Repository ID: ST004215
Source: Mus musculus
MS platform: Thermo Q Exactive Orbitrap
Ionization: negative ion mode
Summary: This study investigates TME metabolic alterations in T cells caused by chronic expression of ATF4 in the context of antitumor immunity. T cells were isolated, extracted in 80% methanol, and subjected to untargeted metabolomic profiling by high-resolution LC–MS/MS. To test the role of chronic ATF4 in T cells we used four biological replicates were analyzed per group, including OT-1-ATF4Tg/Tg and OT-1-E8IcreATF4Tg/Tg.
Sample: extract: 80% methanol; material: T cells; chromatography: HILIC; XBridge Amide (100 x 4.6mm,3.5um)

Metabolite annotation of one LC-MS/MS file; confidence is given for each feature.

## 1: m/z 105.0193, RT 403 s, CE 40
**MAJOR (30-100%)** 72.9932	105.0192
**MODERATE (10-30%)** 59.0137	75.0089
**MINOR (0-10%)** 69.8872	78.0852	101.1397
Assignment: Ion formula C3H5O4-; adduct and structure open. Confidence 1.00.
Assigned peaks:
  m/z 59.0137 C2H3O2- (loss of CH2O2)
  m/z 72.9932 C2HO3- (loss of CH4O)
  m/z 75.0089 C2H3O3- (loss of CH2O)
  m/z 105.0192 C3H5O4- precursor

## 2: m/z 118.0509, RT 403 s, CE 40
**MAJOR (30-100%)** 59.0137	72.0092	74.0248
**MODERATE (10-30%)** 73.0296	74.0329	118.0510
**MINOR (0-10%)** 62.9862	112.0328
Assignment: Likely formula C4H9NO3 ([M-H]-, ion C4H8NO3-). Confidence 0.94.
Possible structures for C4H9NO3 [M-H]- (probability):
  0.43 2,3-dihydroxybutanamide, CC(O)C(O)C(N)=O
  0.30 threonine, CC(O)C(N)C(=O)O
  0.27 not listed
Assigned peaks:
  m/z 59.0137 C2H3O2- (loss of C2H5NO)
  m/z 72.0092 C2H2NO2- (loss of C2H6O)
  m/z 73.0296 C3H5O2- (loss of CH3NO)
  m/z 74.0248 C2H4NO2- (loss of C2H4O)
  m/z 118.0510 C4H8NO3- precursor

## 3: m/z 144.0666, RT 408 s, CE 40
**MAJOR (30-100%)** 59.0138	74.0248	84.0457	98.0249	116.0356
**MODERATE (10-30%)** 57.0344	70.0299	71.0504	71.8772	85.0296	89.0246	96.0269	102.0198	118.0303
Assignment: Ion formula C6H10NO3-; adduct and structure open. Confidence 1.00.
Assigned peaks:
  m/z 57.0344 C3H5O- (loss of C3H5NO2)
  m/z 59.0138 C2H3O2- (loss of C4H7NO)
  m/z 70.0299 C3H4NO- (loss of C3H6O2)
  m/z 71.0504 C4H7O- (loss of C2H3NO2)
  m/z 74.0248 C2H4NO2- (loss of C4H6O)
  m/z 84.0457 C4H6NO- (loss of C2H4O2)
  m/z 85.0296 C4H5O2- (loss of C2H5NO)
  m/z 89.0246 C3H5O3- (loss of C3H5N)
  m/z 98.0249 C4H4NO2- (loss of C2H6O)
  m/z 102.0198 C3H4NO3- (loss of C3H6)
  m/z 116.0356 C4H6NO3- (loss of C2H4)

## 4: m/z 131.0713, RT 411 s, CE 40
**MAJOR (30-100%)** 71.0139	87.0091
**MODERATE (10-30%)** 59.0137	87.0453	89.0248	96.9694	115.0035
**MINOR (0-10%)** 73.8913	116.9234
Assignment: Ion formula C6H11O3-; adduct and structure open. Confidence 1.00.
Assigned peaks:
  m/z 59.0137 C2H3O2- (loss of C4H8O)
  m/z 71.0139 C3H3O2- (loss of C3H8O)
  m/z 87.0091 C3H3O3- (loss of C3H8)
  m/z 87.0453 C4H7O2- (loss of C2H4O)
  m/z 89.0248 C3H5O3- (loss of C3H6)

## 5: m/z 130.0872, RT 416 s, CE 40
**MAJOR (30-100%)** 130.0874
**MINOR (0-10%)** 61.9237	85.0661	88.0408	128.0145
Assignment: Ion formula C6H12NO2-; adduct and structure open. Confidence 0.98.
Assigned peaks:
  m/z 85.0661 C5H9O- (loss of CH3NO)
  m/z 88.0408 C3H6NO2- (loss of C3H6)
  m/z 130.0874 C6H12NO2- precursor
